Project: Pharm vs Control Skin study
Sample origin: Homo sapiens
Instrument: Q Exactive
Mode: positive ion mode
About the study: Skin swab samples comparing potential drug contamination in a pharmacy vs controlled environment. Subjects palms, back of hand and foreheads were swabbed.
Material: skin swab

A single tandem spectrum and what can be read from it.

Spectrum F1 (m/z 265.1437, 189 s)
+++ (over 40%): 265.1434 [C15H21O4+ precursor]. ++ (10 to 40%): 93.0702 [C7H9+], 95.0494 [C6H7O+], 95.0856 [C7H11+], 99.0443 [C5H7O2+], 105.0702 [C8H9+], 109.0648 [C7H9O+], 111.0444 [C6H7O2+], 111.0806 [C7H11O+], 119.0857 [C9H11+], 121.1013 [C9H13+], 123.0806, 131.0857 [C10H11+], 133.1015 [C10H13+], 135.0808 [C9H11O+], 145.1017 [C11H13+], 147.0807 [C10H11O+], 149.0968 [C10H13O+], 159.0810 [C11H11O+], 159.1171 [C12H15+], 161.0965 [C11H13O+], 165.0912 [C10H13O2+], 175.0761 [C11H11O2+ (loss of C4H10O2)], 187.1125 [C13H15O+ (loss of C2H6O3)], 193.0860 [C11H13O3+ (loss of C4H8O)], 205.1234 [C13H17O2+ (loss of C2H4O2)], 229.1226 [C15H17O2+ (loss of 2 H2O)], 247.1339 [C15H19O3+ (loss of H2O)].
ID: Ion formula C15H21O4+; adduct and structure open.
